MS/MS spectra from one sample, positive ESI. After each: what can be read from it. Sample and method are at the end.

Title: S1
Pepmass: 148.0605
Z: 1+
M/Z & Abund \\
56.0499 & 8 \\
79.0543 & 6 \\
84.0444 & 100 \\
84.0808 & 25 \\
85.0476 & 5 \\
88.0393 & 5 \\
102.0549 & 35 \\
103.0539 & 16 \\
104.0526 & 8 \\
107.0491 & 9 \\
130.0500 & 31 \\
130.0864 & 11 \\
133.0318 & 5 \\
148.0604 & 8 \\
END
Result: Composition C5H10NO4+; not identified further. Retention 0.5 min.
Annotated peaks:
  m/z 56.0499 C3H6N+
  m/z 84.0444 C4H6NO+
  m/z 88.0393 C3H6NO2+
  m/z 102.0549 C4H8NO2+
  m/z 130.0500 C5H8NO3+
  m/z 148.0604 C5H10NO4+ (precursor)

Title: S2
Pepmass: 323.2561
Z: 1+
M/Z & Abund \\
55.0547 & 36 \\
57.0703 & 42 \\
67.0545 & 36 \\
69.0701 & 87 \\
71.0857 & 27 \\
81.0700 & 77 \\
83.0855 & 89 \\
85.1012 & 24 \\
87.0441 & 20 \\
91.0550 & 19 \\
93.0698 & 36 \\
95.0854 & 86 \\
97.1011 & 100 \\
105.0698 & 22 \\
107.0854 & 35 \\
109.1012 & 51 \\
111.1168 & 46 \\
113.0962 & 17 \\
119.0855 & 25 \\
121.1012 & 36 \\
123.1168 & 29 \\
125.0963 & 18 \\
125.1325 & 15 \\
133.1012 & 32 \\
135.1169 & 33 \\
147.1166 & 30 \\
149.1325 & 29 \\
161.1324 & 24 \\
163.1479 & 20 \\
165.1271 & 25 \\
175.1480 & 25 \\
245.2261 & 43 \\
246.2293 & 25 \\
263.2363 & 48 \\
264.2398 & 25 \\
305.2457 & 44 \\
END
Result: Composition C20H35O3+; not identified further. Retention 5.3 min.
Annotated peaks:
  m/z 55.0547 C4H7+
  m/z 57.0703 C4H9+
  m/z 67.0545 C5H7+
  m/z 69.0701 C5H9+
  m/z 71.0857 C5H11+
  m/z 81.0700 C6H9+
  m/z 83.0855 C6H11+
  m/z 85.1012 C6H13+
  m/z 87.0441 C4H7O2+
  m/z 91.0550 C7H7+
  m/z 93.0698 C7H9+
  m/z 95.0854 C7H11+
  m/z 97.1011 C7H13+
  m/z 105.0698 C8H9+
  m/z 107.0854 C8H11+
  m/z 109.1012 C8H13+
  m/z 111.1168 C8H15+
  m/z 113.0962 C7H13O+
  m/z 119.0855 C9H11+
  m/z 121.1012 C9H13+
  m/z 123.1168 C9H15+
  m/z 125.0963 C8H13O+
  m/z 125.1325 C9H17+
  m/z 133.1012 C10H13+
  m/z 135.1169 C10H15+
  m/z 147.1166 C11H15+
  m/z 149.1325 C11H17+
  m/z 161.1324 C12H17+
  m/z 163.1479 C12H19+
  m/z 165.1271 C11H17O+
  m/z 175.1480 C13H19+
  m/z 245.2261 C18H29+
  m/z 263.2363 C18H31O+
  m/z 305.2457 C20H33O2+

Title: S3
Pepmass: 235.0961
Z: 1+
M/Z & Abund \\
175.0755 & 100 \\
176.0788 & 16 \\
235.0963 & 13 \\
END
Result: Composition C13H15O4+; not identified further. Retention 3.0 min.
Annotated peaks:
  m/z 175.0755 C11H11O2+
  m/z 235.0963 C13H15O4+ (precursor)

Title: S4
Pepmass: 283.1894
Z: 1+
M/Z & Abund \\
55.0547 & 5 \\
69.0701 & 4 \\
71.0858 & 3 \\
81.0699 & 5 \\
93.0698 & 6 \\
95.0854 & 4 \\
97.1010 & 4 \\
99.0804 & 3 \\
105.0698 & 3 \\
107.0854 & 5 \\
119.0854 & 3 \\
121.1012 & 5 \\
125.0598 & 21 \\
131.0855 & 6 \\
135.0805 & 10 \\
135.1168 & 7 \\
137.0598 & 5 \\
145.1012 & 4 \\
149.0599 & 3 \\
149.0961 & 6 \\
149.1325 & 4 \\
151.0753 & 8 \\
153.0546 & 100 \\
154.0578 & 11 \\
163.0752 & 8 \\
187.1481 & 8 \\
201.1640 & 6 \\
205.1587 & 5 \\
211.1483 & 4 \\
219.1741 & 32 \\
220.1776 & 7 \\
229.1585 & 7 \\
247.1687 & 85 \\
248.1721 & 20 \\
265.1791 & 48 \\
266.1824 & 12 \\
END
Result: Composition C16H27O4+; not identified further. Retention 4.9 min.
Annotated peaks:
  m/z 55.0547 C4H7+
  m/z 69.0701 C5H9+
  m/z 81.0699 C6H9+
  m/z 93.0698 C7H9+
  m/z 95.0854 C7H11+
  m/z 107.0854 C8H11+
  m/z 121.1012 C9H13+
  m/z 125.0598 C7H9O2+
  m/z 131.0855 C10H11+
  m/z 135.0805 C9H11O+
  m/z 135.1168 C10H15+
  m/z 137.0598 C8H9O2+
  m/z 149.0961 C10H13O+
  m/z 151.0753 C9H11O2+
  m/z 153.0546 C8H9O3+
  m/z 187.1481 C14H19+
  m/z 201.1640 C15H21+
  m/z 205.1587 C14H21O+
  m/z 219.1741 C15H23O+
  m/z 229.1585 C16H21O+
  m/z 247.1687 C16H23O2+
  m/z 265.1791 C16H25O3+

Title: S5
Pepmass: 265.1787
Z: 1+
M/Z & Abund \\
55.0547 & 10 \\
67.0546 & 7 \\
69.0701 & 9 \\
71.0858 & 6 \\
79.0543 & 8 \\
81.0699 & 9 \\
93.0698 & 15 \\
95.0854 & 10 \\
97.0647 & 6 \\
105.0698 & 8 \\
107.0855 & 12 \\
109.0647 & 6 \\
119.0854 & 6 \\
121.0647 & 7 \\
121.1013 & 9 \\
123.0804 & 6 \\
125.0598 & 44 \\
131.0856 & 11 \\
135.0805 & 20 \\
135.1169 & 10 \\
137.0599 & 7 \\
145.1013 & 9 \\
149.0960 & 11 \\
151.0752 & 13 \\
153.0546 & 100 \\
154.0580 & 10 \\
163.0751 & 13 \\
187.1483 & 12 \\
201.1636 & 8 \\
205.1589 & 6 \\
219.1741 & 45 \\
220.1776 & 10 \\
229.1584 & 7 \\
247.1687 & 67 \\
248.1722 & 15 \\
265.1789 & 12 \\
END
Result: Composition C16H25O3+; not identified further. Possibly an in-source product of S4. Retention 4.9 min.
Annotated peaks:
  m/z 55.0547 C4H7+
  m/z 67.0546 C5H7+
  m/z 69.0701 C5H9+
  m/z 71.0858 C5H11+
  m/z 79.0543 C6H7+
  m/z 81.0699 C6H9+
  m/z 93.0698 C7H9+
  m/z 95.0854 C7H11+
  m/z 97.0647 C6H9O+
  m/z 105.0698 C8H9+
  m/z 107.0855 C8H11+
  m/z 109.0647 C7H9O+
  m/z 119.0854 C9H11+
  m/z 121.0647 C8H9O+
  m/z 121.1013 C9H13+
  m/z 123.0804 C8H11O+
  m/z 125.0598 C7H9O2+
  m/z 131.0856 C10H11+
  m/z 135.0805 C9H11O+
  m/z 135.1169 C10H15+
  m/z 137.0599 C8H9O2+
  m/z 145.1013 C11H13+
  m/z 149.0960 C10H13O+
  m/z 151.0752 C9H11O2+
  m/z 153.0546 C8H9O3+
  m/z 163.0751 C10H11O2+
  m/z 187.1483 C14H19+
  m/z 201.1636 C15H21+
  m/z 205.1589 C14H21O+
  m/z 219.1741 C15H23O+
  m/z 229.1584 C16H21O+
  m/z 247.1687 C16H23O2+
  m/z 265.1789 C16H25O3+ (precursor)

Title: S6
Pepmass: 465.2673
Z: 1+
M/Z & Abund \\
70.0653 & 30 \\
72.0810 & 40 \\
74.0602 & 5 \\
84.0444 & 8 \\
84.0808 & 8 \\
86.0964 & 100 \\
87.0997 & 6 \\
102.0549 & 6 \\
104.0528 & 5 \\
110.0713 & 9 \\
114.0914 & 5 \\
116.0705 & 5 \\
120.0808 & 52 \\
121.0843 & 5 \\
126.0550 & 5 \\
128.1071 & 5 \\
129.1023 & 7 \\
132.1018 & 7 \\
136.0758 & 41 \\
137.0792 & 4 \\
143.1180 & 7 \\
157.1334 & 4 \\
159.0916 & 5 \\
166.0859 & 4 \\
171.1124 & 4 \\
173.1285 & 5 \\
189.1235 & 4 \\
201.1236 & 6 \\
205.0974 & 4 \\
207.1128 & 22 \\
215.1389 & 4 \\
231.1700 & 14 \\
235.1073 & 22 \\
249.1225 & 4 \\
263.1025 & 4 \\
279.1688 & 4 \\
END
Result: C23H37N4O6+; most likely C23H36N4O6 as [M+H]+. No structure assigned. Retention 2.5 min.
Annotated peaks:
  m/z 70.0653 C4H8N+
  m/z 72.0810 C4H10N+
  m/z 74.0602 C3H8NO+
  m/z 84.0444 C4H6NO+
  m/z 84.0808 C5H10N+
  m/z 86.0964 C5H12N+
  m/z 102.0549 C4H8NO2+
  m/z 110.0713 C5H8N3+
  m/z 114.0914 C6H12NO+
  m/z 116.0705 C5H10NO2+
  m/z 120.0808 C8H10N+
  m/z 126.0550 C6H8NO2+
  m/z 128.1071 C7H14NO+
  m/z 129.1023 C6H13N2O+
  m/z 132.1018 C6H14NO2+
  m/z 136.0758 C8H10NO+
  m/z 143.1180 C7H15N2O+
  m/z 157.1334 C8H17N2O+
  m/z 159.0916 C10H11N2+
  m/z 173.1285 C8H17N2O2+
  m/z 201.1236 C9H17N2O3+
  m/z 205.0974 C11H13N2O2+
  m/z 207.1128 C11H15N2O2+
  m/z 231.1700 C11H23N2O3+
  m/z 235.1073 C12H15N2O3+
  m/z 249.1225 C13H17N2O3+

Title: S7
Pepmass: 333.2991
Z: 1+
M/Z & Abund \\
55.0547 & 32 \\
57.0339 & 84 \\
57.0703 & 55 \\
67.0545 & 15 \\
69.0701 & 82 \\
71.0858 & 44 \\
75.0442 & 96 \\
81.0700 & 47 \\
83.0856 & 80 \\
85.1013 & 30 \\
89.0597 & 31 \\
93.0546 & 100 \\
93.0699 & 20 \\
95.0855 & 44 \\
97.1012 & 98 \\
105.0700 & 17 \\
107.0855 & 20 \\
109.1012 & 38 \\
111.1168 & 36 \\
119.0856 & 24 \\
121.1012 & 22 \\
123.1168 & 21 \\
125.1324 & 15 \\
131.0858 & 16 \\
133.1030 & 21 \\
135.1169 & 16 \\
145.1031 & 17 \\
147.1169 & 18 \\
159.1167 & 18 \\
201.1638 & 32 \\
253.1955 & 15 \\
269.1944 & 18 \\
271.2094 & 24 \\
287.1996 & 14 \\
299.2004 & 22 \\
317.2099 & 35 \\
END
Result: C19H41O4+; most likely C19H40O4 as [M+H]+. No structure assigned. Retention 5.1 min.
Possible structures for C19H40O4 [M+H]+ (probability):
  1-O-(1-hydroxyhexadecyl)-glycerol, CCCCCCCCCCCCCCCC(O)OCC(O)CO 0.07
  1-O-(2R-hydroxy-hexadecyl)-glycerol, CCCCCCCCCCCCCCC(O)COCC(O)CO 0.04
  none of these 0.89
Annotated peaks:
  m/z 55.0547 C4H7+
  m/z 57.0339 C3H5O+
  m/z 57.0703 C4H9+
  m/z 67.0545 C5H7+
  m/z 69.0701 C5H9+
  m/z 71.0858 C5H11+
  m/z 75.0442 C3H7O2+
  m/z 81.0700 C6H9+
  m/z 83.0856 C6H11+
  m/z 85.1013 C6H13+
  m/z 93.0546 C3H9O3+
  m/z 93.0699 C7H9+
  m/z 95.0855 C7H11+
  m/z 97.1012 C7H13+
  m/z 105.0700 C8H9+
  m/z 107.0855 C8H11+
  m/z 109.1012 C8H13+
  m/z 111.1168 C8H15+
  m/z 119.0856 C9H11+
  m/z 121.1012 C9H13+
  m/z 123.1168 C9H15+
  m/z 125.1324 C9H17+
  m/z 135.1169 C10H15+
  m/z 147.1169 C11H15+

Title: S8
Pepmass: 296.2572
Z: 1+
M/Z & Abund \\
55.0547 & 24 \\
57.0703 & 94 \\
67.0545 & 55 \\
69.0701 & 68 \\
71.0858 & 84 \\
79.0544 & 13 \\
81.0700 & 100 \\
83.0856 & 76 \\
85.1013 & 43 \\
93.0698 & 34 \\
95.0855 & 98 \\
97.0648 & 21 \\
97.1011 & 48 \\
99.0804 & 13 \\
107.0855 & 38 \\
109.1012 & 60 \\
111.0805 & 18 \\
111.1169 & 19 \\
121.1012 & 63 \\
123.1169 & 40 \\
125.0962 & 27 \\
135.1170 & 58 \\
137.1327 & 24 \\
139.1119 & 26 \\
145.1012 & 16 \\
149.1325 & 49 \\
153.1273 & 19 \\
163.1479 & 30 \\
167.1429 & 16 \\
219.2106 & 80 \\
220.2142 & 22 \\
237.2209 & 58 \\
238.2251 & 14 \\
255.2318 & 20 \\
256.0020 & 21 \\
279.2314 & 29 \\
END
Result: Composition C18H34NO2+; not identified further. Retention 5.2 min.
Annotated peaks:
  m/z 55.0547 C4H7+
  m/z 57.0703 C4H9+
  m/z 67.0545 C5H7+
  m/z 69.0701 C5H9+
  m/z 71.0858 C5H11+
  m/z 79.0544 C6H7+
  m/z 81.0700 C6H9+
  m/z 83.0856 C6H11+
  m/z 85.1013 C6H13+
  m/z 93.0698 C7H9+
  m/z 95.0855 C7H11+
  m/z 97.0648 C6H9O+
  m/z 97.1011 C7H13+
  m/z 99.0804 C6H11O+
  m/z 107.0855 C8H11+
  m/z 109.1012 C8H13+
  m/z 111.0805 C7H11O+
  m/z 111.1169 C8H15+
  m/z 121.1012 C9H13+
  m/z 123.1169 C9H15+
  m/z 125.0962 C8H13O+
  m/z 135.1170 C10H15+
  m/z 137.1327 C10H17+
  m/z 139.1119 C9H15O+
  m/z 145.1012 C11H13+
  m/z 149.1325 C11H17+
  m/z 153.1273 C10H17O+
  m/z 163.1479 C12H19+
  m/z 167.1429 C11H19O+
  m/z 219.2106 C16H27+
  m/z 237.2209 C16H29O+
  m/z 255.2318 C16H31O2+
  m/z 279.2314 C18H31O2+

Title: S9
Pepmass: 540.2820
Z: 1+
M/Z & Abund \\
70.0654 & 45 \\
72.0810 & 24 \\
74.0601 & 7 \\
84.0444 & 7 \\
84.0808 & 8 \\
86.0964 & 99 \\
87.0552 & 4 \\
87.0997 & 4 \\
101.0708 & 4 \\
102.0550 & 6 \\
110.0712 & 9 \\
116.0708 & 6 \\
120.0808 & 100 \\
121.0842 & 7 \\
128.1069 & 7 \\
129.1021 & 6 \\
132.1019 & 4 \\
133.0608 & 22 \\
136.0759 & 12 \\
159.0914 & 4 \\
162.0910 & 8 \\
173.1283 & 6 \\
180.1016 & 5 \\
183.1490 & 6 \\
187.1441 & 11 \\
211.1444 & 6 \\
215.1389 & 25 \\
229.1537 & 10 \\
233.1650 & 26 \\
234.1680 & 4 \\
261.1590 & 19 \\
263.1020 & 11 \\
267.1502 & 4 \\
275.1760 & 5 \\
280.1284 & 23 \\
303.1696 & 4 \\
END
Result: C28H38N5O6+; most likely C28H37N5O6 as [M+H]+. No structure assigned. Likely class: Polypeptides. Retention 2.7 min.
Possible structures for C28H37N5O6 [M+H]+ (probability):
  CCC(C)C(N)C(=O)NC(Cc1ccccc1)C(=O)NC(Cc1ccccc1)C(=O)NC(CC(N)=O)C(=O)O (in silico) 0.17
  none of these 0.83
Annotated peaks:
  m/z 70.0654 C4H8N+
  m/z 72.0810 C4H10N+
  m/z 74.0601 C3H8NO+
  m/z 84.0444 C4H6NO+
  m/z 84.0808 C5H10N+
  m/z 86.0964 C5H12N+
  m/z 101.0708 C4H9N2O+
  m/z 102.0550 C4H8NO2+
  m/z 110.0712 C5H8N3+
  m/z 116.0708 C5H10NO2+
  m/z 120.0808 C8H10N+
  m/z 128.1069 C7H14NO+
  m/z 129.1021 C6H13N2O+
  m/z 133.0608 C4H9N2O3+
  m/z 136.0759 C8H10NO+
  m/z 159.0914 C10H11N2+
  m/z 162.0910 C10H12NO+
  m/z 173.1283 C8H17N2O2+
  m/z 180.1016 C10H14NO2+
  m/z 183.1490 C10H19N2O+
  m/z 187.1441 C9H19N2O2+
  m/z 211.1444 C11H19N2O2+
  m/z 215.1389 C10H19N2O3+
  m/z 229.1537 C11H21N2O3+
  m/z 233.1650 C14H21N2O+
  m/z 261.1590 C15H21N2O2+
  m/z 263.1020 C13H15N2O4+
  m/z 267.1502 C17H19N2O+
  m/z 275.1760 C16H23N2O2+
  m/z 280.1284 C13H18N3O4+

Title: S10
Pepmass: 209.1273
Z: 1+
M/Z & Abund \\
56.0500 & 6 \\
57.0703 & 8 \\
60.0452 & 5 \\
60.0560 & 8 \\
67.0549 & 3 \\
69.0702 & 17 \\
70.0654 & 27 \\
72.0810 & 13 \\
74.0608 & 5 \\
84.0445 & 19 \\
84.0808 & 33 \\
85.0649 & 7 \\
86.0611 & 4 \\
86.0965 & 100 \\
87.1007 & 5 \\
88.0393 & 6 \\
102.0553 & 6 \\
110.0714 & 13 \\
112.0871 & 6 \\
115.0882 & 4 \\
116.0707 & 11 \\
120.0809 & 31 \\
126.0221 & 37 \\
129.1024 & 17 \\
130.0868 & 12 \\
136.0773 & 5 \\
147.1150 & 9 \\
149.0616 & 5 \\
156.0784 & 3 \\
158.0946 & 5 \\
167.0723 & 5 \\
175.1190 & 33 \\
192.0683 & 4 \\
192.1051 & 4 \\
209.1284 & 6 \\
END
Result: Composition C11H17N2O2+; not identified further. Retention 0.8 min.
Annotated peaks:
  m/z 56.0500 C3H6N+
  m/z 57.0703 C4H9+
  m/z 60.0452 C2H6NO+
  m/z 69.0702 C5H9+
  m/z 70.0654 C4H8N+
  m/z 72.0810 C4H10N+
  m/z 74.0608 C3H8NO+
  m/z 84.0445 C4H6NO+
  m/z 84.0808 C5H10N+
  m/z 85.0649 C5H9O+
  m/z 86.0965 C5H12N+
  m/z 88.0393 C3H6NO2+
  m/z 102.0553 C4H8NO2+
  m/z 116.0707 C5H10NO2+
  m/z 120.0809 C8H10N+
  m/z 129.1024 C6H13N2O+
  m/z 130.0868 C6H12NO2+
  m/z 209.1284 C11H17N2O2+ (precursor)

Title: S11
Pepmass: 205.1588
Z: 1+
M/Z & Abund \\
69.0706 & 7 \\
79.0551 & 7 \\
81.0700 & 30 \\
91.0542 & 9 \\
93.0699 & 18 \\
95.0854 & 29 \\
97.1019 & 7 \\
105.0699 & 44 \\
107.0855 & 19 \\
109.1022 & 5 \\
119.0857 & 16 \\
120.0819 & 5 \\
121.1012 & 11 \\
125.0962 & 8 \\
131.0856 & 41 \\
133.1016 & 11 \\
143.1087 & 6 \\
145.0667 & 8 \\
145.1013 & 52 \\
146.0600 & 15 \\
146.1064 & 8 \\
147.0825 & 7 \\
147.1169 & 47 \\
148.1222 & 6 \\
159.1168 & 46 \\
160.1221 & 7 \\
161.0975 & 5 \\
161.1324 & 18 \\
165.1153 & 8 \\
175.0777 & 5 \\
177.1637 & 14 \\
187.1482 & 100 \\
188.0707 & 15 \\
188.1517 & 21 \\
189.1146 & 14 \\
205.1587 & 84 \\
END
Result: Composition C14H21O+; not identified further. Retention 2.8 min.
Annotated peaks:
  m/z 69.0706 C5H9+
  m/z 79.0551 C6H7+
  m/z 81.0700 C6H9+
  m/z 91.0542 C7H7+
  m/z 93.0699 C7H9+
  m/z 95.0854 C7H11+
  m/z 97.1019 C7H13+
  m/z 105.0699 C8H9+
  m/z 107.0855 C8H11+
  m/z 109.1022 C8H13+
  m/z 119.0857 C9H11+
  m/z 121.1012 C9H13+
  m/z 125.0962 C8H13O+
  m/z 131.0856 C10H11+
  m/z 133.1016 C10H13+
  m/z 145.1013 C11H13+
  m/z 147.1169 C11H15+
  m/z 159.1168 C12H15+
  m/z 161.1324 C12H17+
  m/z 177.1637 C13H21+
  m/z 187.1482 C14H19+
  m/z 205.1587 C14H21O+ (precursor)

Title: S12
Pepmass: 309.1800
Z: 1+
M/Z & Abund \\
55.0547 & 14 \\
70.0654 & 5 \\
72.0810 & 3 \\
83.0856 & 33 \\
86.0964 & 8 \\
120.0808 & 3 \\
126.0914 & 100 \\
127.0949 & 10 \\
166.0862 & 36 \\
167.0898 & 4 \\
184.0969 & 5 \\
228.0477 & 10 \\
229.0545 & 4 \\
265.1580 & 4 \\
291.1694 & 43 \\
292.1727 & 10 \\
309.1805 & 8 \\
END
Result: Level 4: C16H25N2O4+. Retention 2.8 min.
Annotated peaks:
  m/z 55.0547 C4H7+
  m/z 70.0654 C4H8N+
  m/z 83.0856 C6H11+
  m/z 86.0964 C5H12N+
  m/z 126.0914 C7H12NO+
  m/z 166.0862 C9H12NO2+
  m/z 184.0969 C9H14NO3+
  m/z 291.1694 C16H23N2O3+
  m/z 309.1805 C16H25N2O4+ (precursor)

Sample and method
Organism: Mus musculus
Mass spectrometer: Q-Exactive
Preparation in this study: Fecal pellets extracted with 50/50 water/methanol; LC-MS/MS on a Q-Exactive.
Run details: medium: high-fat diet; cage: 3; time: collection 9; setting: On counter; latitude and longitude as deposited: 32.84 N, 117.26 W; extract: 50/50 water/methanol; material: feces; treatment: room air control; genotype: LDLR knockout; dose: 8 weeks
Dataset: Mouse Fecal Metabolites
